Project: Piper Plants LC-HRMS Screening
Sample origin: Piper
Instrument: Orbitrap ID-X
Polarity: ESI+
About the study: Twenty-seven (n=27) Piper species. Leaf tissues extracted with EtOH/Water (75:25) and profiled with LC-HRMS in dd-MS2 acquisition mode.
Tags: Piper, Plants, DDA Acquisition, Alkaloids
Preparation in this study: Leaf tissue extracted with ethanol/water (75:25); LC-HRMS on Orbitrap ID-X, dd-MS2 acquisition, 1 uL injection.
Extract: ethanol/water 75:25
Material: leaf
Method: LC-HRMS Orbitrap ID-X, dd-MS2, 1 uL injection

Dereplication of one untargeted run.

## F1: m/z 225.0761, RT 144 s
67.0540;7 C5H7+
77.0383;6 C6H5+
91.0542;12 C7H7+
95.0490;100 C6H7O+
103.0547;5 C8H7+
123.0442;37 C7H7O2+
137.1322;5
140.0468;10
155.0705;10 C8H11O3+
156.9756;6
171.9216;5
Ion C11H13O5+, likely [M+H]+ of C11H12O5; structure open. Confidence 0.97.
Ranked candidates for C11H12O5 [M+H]+: COc1cc(C=O)cc(OC)c1OC(C)=O: 0.30 | not listed: 0.70

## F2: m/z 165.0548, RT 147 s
65.0389;7 C5H5+
91.0547;100 C7H7+
95.0497;7 C6H7O+
118.9637;2
119.0499;96 C8H7O+
123.0447;1
147.0452;24
Ion formula C9H9O3+; adduct and structure open. Class: Cinnamic acids and derivatives. May be an in-source fragment. Confidence 1.00.

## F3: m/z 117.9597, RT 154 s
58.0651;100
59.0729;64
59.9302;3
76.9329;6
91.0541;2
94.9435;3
Unassigned.

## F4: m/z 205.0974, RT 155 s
55.9343;7
72.9371;1
74.0236;3 C2H4NO2+
90.9478;1
91.0541;3 C7H7+
114.9718;1
115.0542;4 C9H7+
117.0574;2
117.0698;5 C9H9+
118.0651;99 C8H8N+ (*c1c[nH]c2ccccc12)
128.9508;2
130.0652;5 C9H8N+ indolylmethyl (quinolinium)
132.0807;17 C9H10N+ (*Cc1c[nH]c2ccccc12)
142.0653;7 C10H8N+
143.0730;10
144.0451;1 C9H6NO+
144.0809;31 C10H10N+
145.0647;1
146.0601;100 C9H8NO+
159.0918;7 C10H11N2+ tryptophan immonium
160.0761;2 C10H10NO+
170.0603;6 C11H8NO+
188.0708;4 C11H10NO2+
Tryptophan, C11H12N2O2, [M+H]+, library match (level 2). SMILES C(N)(Cc1c[nH]c2ccccc12)C(=O)O. Class: Organoheterocyclic compounds / Indoles and derivatives.

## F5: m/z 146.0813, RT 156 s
55.9347;4
56.0498;13 C3H6N+
59.9305;8
60.9383;4
63.9277;5
70.0654;4
72.0811;6 C4H10N+
72.9375;8
74.0603;4
77.9411;4
79.0544;5
82.0655;100 C5H8N+
83.0900;3
90.9476;3
95.0499;3
100.0762;79 C5H10NO+
100.9567;4
103.0548;3
105.0704;9
117.0408;3
118.0659;5
118.0865;4 C5H12NO2+
Ion C6H12NO3+, likely [M+H]+ of C6H11NO3; structure open. Confidence 0.96.
Ranked candidates for C6H11NO3 [M+H]+: CN1CC(O)CC1C(=O)O: 0.36 | O=C(O)C1CCC(O)CN1: 0.07 | (4-hydroxy-1-methylpyrrolidin-2-yl) formate, CN1CC(O)CC1OC=O: 0.04 | not listed: 0.53

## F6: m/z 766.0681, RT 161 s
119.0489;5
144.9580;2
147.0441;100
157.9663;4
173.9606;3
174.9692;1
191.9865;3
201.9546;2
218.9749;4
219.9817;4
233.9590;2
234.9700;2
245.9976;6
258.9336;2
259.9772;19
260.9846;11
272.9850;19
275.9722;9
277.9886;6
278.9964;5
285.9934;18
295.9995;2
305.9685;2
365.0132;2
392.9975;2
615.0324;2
Unknown.

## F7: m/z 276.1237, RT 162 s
70.0650;8 C4H8N+
70.0710;4
84.0805;15 C5H10N+
85.0644;25 C5H9O+
98.0598;36 C5H8NO+
102.0911;20 C5H12NO+
110.9897;4
112.0754;8 C6H10NO+
130.0859;7 C6H12NO2+
144.1017;20 C7H14NO2+
147.0444;6 C9H7O2+
162.0305;8
162.8772;5
175.0391;12 C10H7O3+
180.8884;22
188.9138;4
190.0259;46 C10H6O4+•
205.0495;100 C11H9O4+
208.8831;14
226.8949;7
Ion C15H18NO4+, likely [M+H]+ of C15H17NO4; structure open. Confidence 0.95.
Ranked candidates for C15H17NO4 [M+H]+: COc1cc2c(cc1C=CC(=O)N1CCCC1)OCO2: 0.22 | COc1cc(C=CC(=O)N2CCCC2)cc2c1OCO2: 0.05 | not listed: 0.73

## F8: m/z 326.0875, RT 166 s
70.0644;6 C4H8N+
74.9101;5
100.0476;6
111.0076;7 C5H3O3+
129.0181;14 C5H5O4+
135.0441;21 C8H7O2+
139.0025;7
152.0705;100 C8H10NO2+
157.8354;6
202.0395;6
Ion formula C14H16NO8+; adduct and structure open. Confidence 0.96.

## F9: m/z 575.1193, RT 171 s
135.0439;3
139.0388;5 C7H7O3+
163.0384;19 C9H7O3+
175.0387;3
177.0542;2
179.0332;3
181.0494;11 C9H9O4+
187.0386;9 C11H7O3+
191.0334;9 C10H7O4+
205.0496;5 C11H9O4+
245.0448;3
279.0659;3
291.0649;4
295.0608;3
303.0651;3
309.0763;7 C18H13O5+
319.0600;14 C19H11O5+
331.0619;4
335.0556;2
337.0700;16 C19H13O6+
347.0546;12 C20H11O6+
349.0690;6 C20H13O6+
353.0655;15 C19H13O7+
361.0699;3
365.0648;18 C20H13O7+
366.0721;11 C20H14O7+•
367.0804;24 C20H15O7+
377.0652;8 C21H13O7+
379.0809;8 C21H15O7+
383.0761;2
389.0644;2
395.0760;100 C21H15O8+
395.1357;3
407.0763;7 C22H15O8+
539.0965;10 C30H19O10+
557.1044;6
Ion C30H23O12+, likely [M+H]+ of C30H22O12; structure open. Confidence 0.94.

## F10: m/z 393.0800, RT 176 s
66.0238;2
119.0489;7 C8H7O+
147.0439;100 C9H7O2+
155.8633;2
169.0260;13 C9H6NaO2+
201.0365;3
229.0316;4
247.0427;62 C7H12NaO8+
257.2898;2
346.8139;2
Ion C16H18NaO10+, likely [M+Na]+ of C16H18O10; structure open. Confidence 0.98.

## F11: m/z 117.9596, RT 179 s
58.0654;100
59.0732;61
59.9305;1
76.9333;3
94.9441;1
Not annotated.

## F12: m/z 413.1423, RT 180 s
68.9695;2
75.9269;2
102.0547;3 C4H8NO2+
108.9382;2
120.0654;11 C4H10NO3+
136.0618;100 C5H6N5+
147.0442;18
162.0412;70 C6H4N5O+
166.8321;2
176.9665;2
194.9955;8
207.1408;2
221.9828;15
281.1006;10
[M+H]+ of C15H20N6O8. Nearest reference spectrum N6-Threonylcarbamoyladenosine, CC(O)C(NC(=O)Nc1ncnc2c1ncn2C1OC(CO)C(O)C1O)C(=O)O; the fit is partial, so an isomer is as likely. (Purine nucleosides)

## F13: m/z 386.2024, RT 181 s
69.0334;38 C4H5O+
71.0127;2
71.0490;2
73.0283;46 C3H5O2+
81.0333;5 C5H5O+
85.0283;100 C4H5O2+
87.0439;4 C4H7O2+
91.0389;3
97.0283;49 C5H5O2+
99.0439;6 C5H7O2+
103.0388;3
109.0284;11 C6H5O2+
115.0389;18 C5H7O3+
127.0390;24 C6H7O3+
133.0496;7 C5H9O4+
145.0497;12 C6H9O4+
193.0500;1
Ion C15H32NO10+, likely [M+NH4]+ of C15H28O10; structure open. Confidence 0.98.

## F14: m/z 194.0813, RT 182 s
55.0178;4 C3H3O+
58.0650;15 C3H8N+
65.0385;4 C5H5+
67.0540;10 C5H7+
79.0541;2
80.0493;9 C5H6N+
82.0650;6 C5H8N+
82.9330;6
93.0572;7
94.0649;45 C6H8N+
95.0490;3
96.0445;2
107.0489;10 C7H7O+
108.0442;2
110.0600;37 C6H8NO+
111.0442;3
116.0692;1
118.9545;4
120.0443;5 C7H6NO+
121.0282;4 C7H5O2+
121.0521;9
122.0600;100 C7H8NO+
128.9861;2
135.0441;32 C8H7O2+
137.0473;2
138.0551;29 C7H8NO2+
149.0469;4
150.0551;61 C8H8NO2+
166.0499;6 C8H8NO3+
Ion formula C10H12NO3+; adduct and structure open. Confidence 0.99.

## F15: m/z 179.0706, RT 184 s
55.0178;7 C3H3O+
55.9343;85
57.9329;6
62.9829;5
68.9425;16
69.0625;5
89.0384;8 C7H5+
91.0541;100 C7H7+
92.0581;7
95.1016;6
96.9376;8
96.9609;8
103.0538;6 C8H7+
105.0697;7 C8H9+
114.9482;12
114.9711;6
117.0333;7 C8H5O+
119.0492;62 C8H7O+
123.0441;12 C7H7O2+
127.1177;6
128.9508;13
133.0650;8 C9H9O+
147.0441;27 C9H7O2+
Ion formula C10H11O3+; adduct and structure open. Confidence 1.00.
Ranked candidates for C10H10O3 [M+H]+: Coniferyl aldehyde, COc1cc(C=CC=O)ccc1O: 0.06 | CC=CC1=CC(=O)C(OC)=CC1=O (in silico): 0.05 | not listed: 0.89

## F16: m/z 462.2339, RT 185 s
85.0282;13 C4H5O2+
95.0491;10 C6H7O+
105.0695;13 C8H9+
109.0646;14 C7H9O+
111.0441;13 C6H7O2+
113.0598;11 C6H9O2+
119.0855;19 C9H11+
121.0646;14 C8H9O+
123.0805;13 C8H11O+
135.0806;42 C9H11O+
137.0960;15 C9H13O+
145.1015;9 C11H13+
147.0805;15 C10H11O+
157.1010;13 C12H13+
159.0803;15 C11H11O+
159.1167;17 C12H15+
161.0962;29 C11H13O+
165.0914;23 C10H13O2+
173.0961;14 C12H13O+
173.1332;14 C13H17+
175.0757;43 C11H11O2+
175.1121;32 C12H15O+
187.1118;37 C13H15O+
189.0911;11 C12H13O2+
189.1272;11 C13H17O+
193.0860;17 C11H13O3+
199.1121;28 C14H15O+
201.1274;36 C14H17O+
203.1070;49 C13H15O2+
211.1125;34 C15H15O+
217.1228;40 C14H17O2+
219.1381;11 C14H19O2+
229.1228;38 C15H17O2+
235.1335;11 C14H19O3+
247.1334;75 C15H19O3+
265.1439;100 C15H21O4+
Ion C21H36NO10+, likely [M+NH4]+ of C21H32O10; structure open. Class: Prenol lipids. Confidence 0.97.
Ranked candidates for C21H32O10 [M+NH4]+: dihydrophaseic acid 4-O-glucoside, CC(C=CC1(O)C2(C)COC1(C)CC(OC1OC(CO)C(O)C(O)C1O)C2)=CC(=O)O: 0.27 | CC1C2(OC3OC(CO)C(O)C(O)C3O)CC34CC(=O)OC3(CC(O)C4C)C1(C)CO2: 0.05 | not listed: 0.68

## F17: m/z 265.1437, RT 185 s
55.0541;20 C4H7+
67.0541;41 C5H7+
69.0333;44 C4H5O+
79.0540;24 C6H7+
81.0697;22 C6H9+
91.0541;34 C7H7+
93.0698;47 C7H9+
95.0490;53 C6H7O+
95.0854;31 C7H11+
105.0698;74 C8H9+
107.0854;24 C8H11+
109.0647;36 C7H9O+
111.0440;32 C6H7O2+
111.0803;14 C7H11O+
117.0699;17 C9H9+
119.0855;100 C9H11+
121.0648;55 C8H9O+
121.1012;17 C9H13+
123.0804;25 C8H11O+
131.0855;49 C10H11+
133.1011;18 C10H13+
135.0805;64 C9H11O+
143.0856;16 C11H11+
145.0651;15 C10H9O+
145.1013;36 C11H13+
147.0806;43 C10H11O+
147.1169;17 C11H15+
157.1011;18 C12H13+
158.0727;22 C11H10O+•
159.0806;37 C11H11O+
159.1169;42 C12H15+
161.0964;27 C11H13O+
172.0884;17 C12H12O+•
175.0756;36 C11H11O2+
175.1121;24 C12H15O+
187.1122;14 C13H15O+
Ion formula C15H21O4+; adduct and structure open. Confidence 1.00. May be an in-source fragment of F16.

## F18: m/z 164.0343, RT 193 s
55.9343;47
60.9380;5
65.0387;5 C5H5+
67.0178;18 C4H3O+
68.0129;100 C3H2NO+
72.9370;30
80.0493;7 C5H6N+
81.9448;5
82.0138;10
90.9475;21
98.9556;5
99.9556;9
100.0243;8
100.9568;5
108.0442;34 C6H6NO+
116.9662;8
117.9661;15
118.9676;5
127.0183;7
129.0148;5
136.0392;39 C7H6NO2+
164.0346;6 C8H6NO3+ precursor
Ion formula C8H6NO3+; adduct and structure open. Confidence 0.92.
